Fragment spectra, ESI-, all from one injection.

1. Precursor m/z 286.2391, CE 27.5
top (>50%) | 286.2390 [precursor]
low (<5%) | 59.0137 [C2H3O2-], 61.9882, 70.0298 [C3H4NO-], 70.0914, 74.0612 [C3H8NO-], 78.9593, 101.8942, 118.0511 [C4H8NO3- loss of C12H24], 161.0245, 227.1088, 240.2331 [C15H30NO- loss of CH2O2], 242.2125 [C14H28NO2- loss of C2H4O], 268.2273, 284.2220
Assignment: The ion is C16H32NO3-.

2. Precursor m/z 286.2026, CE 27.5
top (>50%) | 286.2029 [precursor]
high (20-50%) | 83.0503 [C5H7O-]
mid (5-20%) | 99.0815 [C6H11O- loss of C9H17NO3], 130.0875 [C6H12NO2- loss of C9H16O2], 185.1662, 268.1920 [C15H26NO3- loss of H2O]
low (<5%) | 57.0344, 69.0347, 71.0502, 73.0407, 81.0346 [C5H5O-], 84.0539, 113.0972, 114.0924, 116.0721 [C5H10NO2- loss of C10H18O2], 125.0724, 127.0875, 139.1130, 141.1287 [C9H17O- loss of C6H11NO3], 143.1192, 151.1133, 155.0833, 166.1232, 168.1392, 169.0984, 184.1346 [C10H18NO2- loss of C5H10O2], 202.1454 [C10H20NO3- loss of C5H8O], 242.1879
Assignment: Likely formula C15H29NO4 ([M-H]-, ion C15H28NO4-).

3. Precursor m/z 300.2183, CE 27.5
top (>50%) | 59.0139 [C2H3O2-], 300.2191 [precursor]
mid (5-20%) | 130.0876 [C6H12NO2- loss of C10H18O2], 240.1981 [C14H26NO2- loss of C2H4O2]
low (<5%) | 103.9382, 129.1041, 139.0874, 143.1195, 169.0991, 199.1821, 256.2045
Assignment: Likely formula C16H31NO4 ([M-H]-, ion C16H30NO4-).

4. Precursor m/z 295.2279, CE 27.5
top (>50%) | 295.2278 [precursor]
high (20-50%) | 195.1391 [C12H19O2- loss of C6H12O], 277.2173 [C18H29O2- loss of H2O]
low (<5%) | 57.0343 [C3H5O-], 59.0136 [C2H3O2-], 70.8903, 113.0973 [C7H13O- loss of C11H18O2], 147.8903, 177.1278, 179.1439 [C12H19O- loss of C6H12O2], 181.1235, 185.2218, 196.1426, 251.2387, 275.7076, 277.1830, 278.2211
Assignment: The ion is C18H31O3-. Likely class: Fatty Acyls.

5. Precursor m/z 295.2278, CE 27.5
top (>50%) | 295.2278 [precursor]
low (<5%) | 57.0345 [C3H5O-], 111.0813 [C7H11O- loss of C11H20O2], 113.0974 [C7H13O- loss of C11H18O2], 127.1130 [C8H15O- loss of C10H16O2], 165.1285 [C11H17O- loss of C7H14O2], 179.1447 [C12H19O- loss of C6H12O2], 181.1236 [C11H17O2- loss of C7H14O], 251.2375, 277.2183 [C18H29O2- loss of H2O]
Assignment: The ion is C18H31O3-. Likely class: Fatty Acyls.

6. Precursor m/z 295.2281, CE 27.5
top (>50%) | 295.2280 [precursor]
low (<5%) | 55.0098, 57.0345 [C3H5O-], 70.9599, 125.0976 [C8H13O- loss of C10H18O2], 141.1287 [C9H17O- loss of C9H14O2], 149.0670, 151.1129 [C10H15O- loss of C8H16O2], 185.1182 [C10H17O3- loss of C8H14]
Assignment: The ion is C18H31O3-. Likely class: Fatty Acyls.

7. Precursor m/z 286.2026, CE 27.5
top (>50%) | 286.2027 [precursor]
low (<5%) | 59.0139 [C2H3O2-], 61.9884, 83.0502 [C5H7O-], 97.0662 [C6H9O- loss of C9H19NO3], 99.0817 [C6H11O- loss of C9H17NO3], 143.0715 [C7H11O3- loss of C8H17NO], 153.1281 [C10H17O- loss of C5H11NO3], 197.1183 [C11H17O3- loss of C4H11NO], 223.8913, 224.9093, 226.1812 [C13H24NO2- loss of C2H4O2], 268.1913, 284.1881
Assignment: The ion is C15H28NO4-.

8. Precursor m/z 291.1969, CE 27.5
top (>50%) | 291.1968 [precursor]
high (20-50%) | 165.1286 [C11H17O- loss of C7H10O2]
mid (5-20%) | 247.2068 [C17H27O- loss of CO2], 273.1864 [C18H25O2- loss of H2O]
low (<5%) | 59.0137 [C2H3O2-], 97.0659, 119.0507, 121.0297, 125.0610, 141.0175, 148.0891, 150.1051, 151.1137, 163.1127 [C11H15O- loss of C7H12O2], 166.1325, 176.1207, 177.1299, 191.1435, 193.1235, 248.2091, 263.2022
Assignment: Likely formula C18H28O3 ([M-H]-, ion C18H27O3-). Likely class: Fatty Acyls.
Structure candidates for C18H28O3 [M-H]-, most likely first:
- 0.28 8-[3-oxo-2-[(E)-pent-2-enyl]cyclopenten-1-yl]octanoic acid, CCC=CCC1=C(CCCCCCCC(=O)O)CCC1=O
- 0.12 10-OPDA, CCC=CCC1C=CC(=O)C1CCCCCCCC(=O)O
- 0.04 CCCCC=CC1CCC(=O)C1CC=CCCCC(=O)O
- 0.56 something else

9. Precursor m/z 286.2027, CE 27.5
top (>50%) | 286.2026 [precursor]
mid (5-20%) | 97.0660 [C6H9O- loss of C9H19NO3]
low (<5%) | 57.0344 [C3H5O-], 59.0138 [C2H3O2-], 83.0502 [C5H7O-], 95.0504 [C6H7O- loss of C9H21NO3], 95.0777, 99.0816 [C6H11O- loss of C9H17NO3], 111.0451 [C6H7O2- loss of C9H21NO2], 113.0976 [C7H13O- loss of C8H15NO3], 124.0398 [C6H6NO2- loss of C9H22O2], 155.1444 [C10H19O- loss of C5H9NO3], 170.1188 [C9H16NO2- loss of C6H12O2], 172.1063, 177.2058, 188.1282, 193.1216, 268.1914 [C15H26NO3- loss of H2O], 270.0359
Assignment: Likely formula C15H29NO4 ([M-H]-, ion C15H28NO4-). Likely class: Fatty Acyls.

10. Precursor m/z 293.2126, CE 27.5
top (>50%) | 293.2125 [precursor]
mid (5-20%) | 220.1469 [C14H20O2-•], 221.1557 [C14H21O2- loss of C4H8O], 236.1056
low (<5%) | 59.0140 [C2H3O2-], 66.0093, 71.0138 [C3H3O2-], 71.0915, 72.9932 [C2HO3-], 96.9602, 121.0296 [C7H5O2- loss of C11H24O], 139.1131 [C9H15O- loss of C9H14O2], 153.1289 [C10H17O- loss of C8H12O2], 191.1805 [C14H23- loss of C4H6O3], 193.1600 [C13H21O- loss of C5H8O2]
Assignment: The ion is C18H29O3-.

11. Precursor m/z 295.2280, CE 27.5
top (>50%) | 295.2279 [precursor]
high (20-50%) | 171.1028 [C9H15O3- loss of C9H16], 277.2173 [C18H29O2- loss of H2O]
mid (5-20%) | 183.1026 [C10H15O3- loss of C8H16]
low (<5%) | 59.0137, 99.0817, 139.1132, 155.1078 [C9H15O2- loss of C9H16O], 167.0008, 172.1061, 195.1388, 278.2213
Assignment: The ion is C18H31O3-. Likely class: Fatty Acyls.

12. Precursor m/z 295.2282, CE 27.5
top (>50%) | 295.2281 [precursor]
mid (5-20%) | 171.1024 [C9H15O3- loss of C9H16], 277.2170 [C18H29O2- loss of H2O]
low (<5%) | 57.0342 [C3H5O-], 125.0971 [C8H13O- loss of C10H18O2], 151.1125 [C10H15O- loss of C8H16O2], 155.1441 [C10H19O- loss of C8H12O2], 251.2381 [C17H31O- loss of CO2]
Assignment: The ion is C18H31O3-. Likely class: Fatty Acyls.

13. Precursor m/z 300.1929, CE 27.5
top (>50%) | 130.0875 [C6H12NO2- loss of C8H14N2O2], 300.1922 [precursor]
high (20-50%) | 199.1815 [C11H23N2O- loss of C3H3NO3]
mid (5-20%) | 73.0407 [C2H5N2O-], 139.0878 [C7H11N2O- loss of C7H15NO3], 141.1034 [C7H13N2O- loss of C7H13NO3], 143.1190 [C7H15N2O- loss of C7H11NO3], 169.0983 [C8H13N2O2- loss of C6H13NO2], 256.2032 [C13H26N3O2- loss of CO2]
low (<5%) | 82.0664, 83.0250, 97.0663, 131.0908, 182.1553, 200.1846, 212.1288 [C11H18NO3- loss of C3H8N2O], 243.1710, 256.1189
Assignment: Likely formula C14H27N3O4 ([M-H]-, ion C14H26N3O4-).

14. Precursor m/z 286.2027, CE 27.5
top (>50%) | 286.2026 [precursor]
mid (5-20%) | 268.1921 [C15H26NO3- loss of H2O]
low (<5%) | 83.0502 [C5H7O-], 99.0452 [C5H7O2- loss of C10H21NO2], 167.1442 [C11H19O- loss of C4H9NO3], 183.1393 [C11H19O2- loss of C4H9NO2], 184.1341 [C10H18NO2- loss of C5H10O2], 197.1174, 199.1344 [C11H19O3- loss of C4H9NO], 211.1344 [C12H19O3- loss of C3H9NO], 227.1289 [C12H19O4- loss of C3H9N], 235.1339, 250.1809 [C15H24NO2- loss of 2 H2O], 253.1446
Assignment: Likely formula C15H29NO4 ([M-H]-, ion C15H28NO4-).

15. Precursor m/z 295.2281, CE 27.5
top (>50%) | 295.2279 [precursor]
high (20-50%) | 195.1391 [C12H19O2- loss of C6H12O], 277.2175 [C18H29O2- loss of H2O]
low (<5%) | 59.0138 [C2H3O2-], 95.8907, 113.0971 [C7H13O- loss of C11H18O2], 140.0891, 179.1431, 183.1391 [C11H19O2- loss of C7H12O], 278.2209
Assignment: The ion is C18H31O3-. Likely class: Fatty Acyls.

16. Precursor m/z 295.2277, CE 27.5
top (>50%) | 183.1391 [C11H19O2- loss of C7H12O], 295.2279 [precursor]
mid (5-20%) | 171.1028 [C9H15O3- loss of C9H16], 277.2170 [C18H29O2- loss of H2O]
low (<5%) | 133.9535, 184.1423, 262.0586
Assignment: The ion is C18H31O3-.

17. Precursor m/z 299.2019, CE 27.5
top (>50%) | 299.2017 [precursor]
mid (5-20%) | 227.1079 [C15H15O2- loss of C5H12]
low (<5%) | 213.0927 [C14H13O2- loss of C6H14], 215.1075 [C14H15O2- loss of C6H12], 228.1134, 237.2227, 241.1230 [C16H17O2- loss of C4H10], 269.1550 [C18H21O2- loss of C2H6], 283.1703 [C19H23O2- loss of CH4]
Assignment: Likely formula C20H28O2 ([M-H]-, ion C20H27O2-). Likely class: Prenol lipids.
Structure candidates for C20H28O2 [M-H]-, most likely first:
- 0.29 Sugiol, CC(C)c1cc2c(cc1O)C1(C)CCCC(C)(C)C1CC2=O
- 0.06 7-Oxototarol, CC(C)c1c(O)ccc2c1C(=O)CC1C(C)(C)CCCC21C
- 0.05 CC(C)c1cc2c(cc1O)C(=O)CC1C(C)(C)CCCC21C
- 0.04 CCc1cc2c(cc1OC)C(=O)CC1C(C)(C)CCCC21C
- 0.56 something else

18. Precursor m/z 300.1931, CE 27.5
top (>50%) | 130.0874 [C6H12NO2- loss of C8H14N2O2], 300.1929 [precursor]
high (20-50%) | 59.0138 [C2H3O2-], 143.1191 [C7H15N2O- loss of C7H11NO3], 169.0983 [C8H13N2O2- loss of C6H13NO2], 199.1816 [C11H23N2O- loss of C3H3NO3], 256.2030 [C13H26N3O2- loss of CO2]
mid (5-20%) | 73.0407 [C2H5N2O-], 139.0878 [C7H11N2O- loss of C7H15NO3], 141.1034 [C7H13N2O- loss of C7H13NO3]
low (<5%) | 83.0252, 114.0929, 129.1035, 131.0908, 144.1219, 200.1848, 212.1289, 240.1976, 243.1704
Assignment: Likely formula C14H27N3O4 ([M-H]-, ion C14H26N3O4-).

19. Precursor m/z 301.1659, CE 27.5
top (>50%) | 183.1390 [C11H19O2- loss of C4H6O4]
mid (5-20%) | 301.1659 [precursor]
low (<5%) | 91.0401, 165.1286, 184.1424, 209.1187, 227.1289 [C12H19O4- loss of C3H6O2]
Assignment: Likely formula C15H26O6 ([M-H]-, ion C15H25O6-).

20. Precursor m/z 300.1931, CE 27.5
top (>50%) | 130.0875 [C6H12NO2- loss of C8H14N2O2], 300.1928 [precursor]
high (20-50%) | 169.0984 [C8H13N2O2- loss of C6H13NO2], 199.1817 [C11H23N2O- loss of C3H3NO3]
mid (5-20%) | 73.0407 [C2H5N2O-], 139.0877 [C7H11N2O- loss of C7H15NO3], 141.1034 [C7H13N2O- loss of C7H13NO3], 256.2031 [C13H26N3O2- loss of CO2]
low (<5%) | 82.0664, 83.0251 [C3H3N2O-], 84.0821, 129.1035, 131.0907, 143.1191, 182.1550 [C11H20NO- loss of C3H6N2O3], 186.1244, 200.1856, 212.1294, 243.1704
Assignment: The ion is C14H26N3O4-.
